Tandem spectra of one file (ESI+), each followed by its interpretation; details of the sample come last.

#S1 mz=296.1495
strong (>30%): 296.1509 [C15H22NO5+ (precursor)]
medium (5-30%): 250.1441 [C14H20NO3+] 238.1083 [C12H16NO4+] 208.1331 [C12H18NO2+] 197.1006 192.1017 [C11H14NO2+] 191.1066 [C12H15O2+] 180.0743 165.0911 [C10H13O2+] 149.0963 [C10H13O+] 118.0324
weak (<5%): 278.1395 [C15H20NO4+] 264.1236 [C14H18NO4+] 254.1397 [C13H20NO4+] 251.1410 232.1331 [C14H18NO2+] 223.1335 [C13H19O3+] 222.1132 [C12H16NO3+] 197.0451 [C9H9O5+] 196.0970 [C10H14NO3+] 190.1232 [C12H16NO+] 179.0705 [C10H11O3+] 178.0865 [C10H12NO2+] 176.1074 [C11H14NO+] 162.1025 160.0762 [C10H10NO+] 137.0794 137.0598 [C8H9O2+] 136.0757 [C8H10NO+] 132.0807 [C9H10N+] 127.0388 [C6H7O3+] 111.0806 [C7H11O+] 111.0441 [C6H7O2+] 105.0700 [C8H9+] 103.0390 [C4H7O3+] 99.0441 [C5H7O2+]
What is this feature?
Likely formula C15H21NO5 ([M+H]+, ion C15H22NO5+). RT 189 s.

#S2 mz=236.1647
strong (>30%): 236.1649 [C14H22NO2+ (precursor)] 101.0599 [C5H9O2+] 91.0543 [C7H7+]
medium (5-30%): 144.1021 [C7H14NO2+]
Which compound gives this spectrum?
Composition C14H22NO2+; not identified further. RT 190 s.
Chance of each structure: benzyl-(4-methoxy-4-oxobutyl)-dimethylazanium, COC(=O)CCC[N+](C)(C)Cc1ccccc1 as [M]+ (0.24) | 5-(1-phenylpropan-2-ylamino)pentanoic acid, CC(Cc1ccccc1)NCCCCC(=O)O as [M+H]+ (0.05) | something else (0.71)

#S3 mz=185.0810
strong (>30%): 125.0598 [C7H9O2+] 111.0442 [C6H7O2+] 83.0494 [C5H7O+]
medium (5-30%): 185.0813 [C9H13O4+ (precursor)] 167.1068 167.0706 [C9H11O3+] 153.0549 [C8H9O3+] 149.0964 143.0705 [C7H11O3+] 139.1117 139.0755 [C8H11O2+] 135.0442 [C8H7O2+] 127.0391 [C6H7O3+] 125.0961 123.0806 121.1013 121.0650 [C8H9O+] 115.0755 [C6H11O2+] 111.0805 [C7H11O+] 109.0648 [C7H9O+] 107.0857 [C8H11+] 107.0493 [C7H7O+] 101.0599 [C5H9O2+] 97.0649 [C6H9O+] 95.0857 [C7H11+] 95.0492 [C6H7O+] 93.0700 [C7H9+] 85.0650 [C5H9O+] 83.0857 [C6H11+] 81.0701 [C6H9+] 79.0545 [C6H7+] 75.0444 [C3H7O2+]
weak (<5%): 117.9797 91.0543 86.0965 85.0285 [C4H5O2+]
Annotation?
Composition C9H13O4+; not identified further. RT 192 s.

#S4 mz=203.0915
strong (>30%): 167.1069 143.0704 [C7H11O3+] 125.0598 [C7H9O2+] 121.1013 111.0442 [C6H7O2+] 83.0494 [C5H7O+]
medium (5-30%): 185.1174 185.0815 [C9H13O4+] 153.0548 [C8H9O3+] 149.0963 139.1118 135.0443 [C8H7O2+] 129.0911 [C7H13O2+] 129.0547 [C6H9O3+] 123.0805 115.0755 [C6H11O2+] 111.0805 [C7H11O+] 107.0856 [C8H11+] 107.0492 [C7H7O+] 101.0599 [C5H9O2+] 97.0649 [C6H9O+] 95.0493 [C6H7O+] 93.0701 [C7H9+] 83.0858 [C6H11+] 79.0545 [C6H7+] 75.0444 [C3H7O2+]
weak (<5%): 171.0661 [C8H11O4+] 139.0755 [C8H11O2+] 111.1171 109.0649 99.0805 [C6H11O+] 99.0438 95.0856 [C7H11+] 93.0338 86.0965 81.0701 [C6H9+]
Annotation?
Composition C9H15O5+; not identified further. RT 193 s.

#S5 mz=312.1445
strong (>30%): 312.1445 [C15H22NO6+ (precursor)] 266.1391 [C14H20NO4+]
medium (5-30%): 294.1336 [C15H20NO5+] 248.1284 [C14H18NO3+] 230.1178 [C14H16NO2+] 220.1335 [C13H18NO2+] 203.1067 [C13H15O2+] 202.1227 [C13H16NO+] 193.1225 [C12H17O2+] 191.1068 [C12H15O2+] 175.1120 [C12H15O+] 161.0963 [C11H13O+] 152.0708 [C8H10NO2+] 133.1013 126.0551 [C6H8NO2+] 119.0857 [C9H11+] 95.0857 [C7H11+] 88.0395 [C3H6NO2+] 80.0498 [C5H6N+]
weak (<5%): 276.1239 [C15H18NO4+] 198.0766 [C9H12NO4+] 192.1024 [C11H14NO2+] 185.0964 [C13H13O+] 177.0913 [C11H13O2+] 174.1279 [C12H16N+] 174.0913 [C11H12NO+] 173.0965 [C12H13O+] 172.0608 [C7H10NO4+ from *C1CNC(C(=O)O)C1CC(=O)O] 165.0910 [C10H13O2+] 163.0758 [C10H11O2+] 157.1014 [C12H13+] 147.1169 [C11H15+] 147.0806 [C10H11O+] 145.1016 [C11H13+] 105.0703 [C8H9+] 94.0652 [C6H8N+]
Annotation?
Level 2: 3-Pyrrolidineacetic acid, 2-carboxy-4-[(1Z,3E,5R)-5-carboxy-1-methyl-1,3-hexadien-1-yl]-, (2S,3S,4S)- | C15H21NO6 | [M+H]+ | CC(=CC=CC(C)C(=O)O)C1CNC(C(=O)O)C1CC(=O)O. RT 194 s.

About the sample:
Species: Pseudo-nitzschia cuspidata
Mass spectrometer: Q Exactive
Method: Q Exactive
Treatment: jasmonic acid
Dataset: 220420 PcuspJA EnvMetabOrbi
Repository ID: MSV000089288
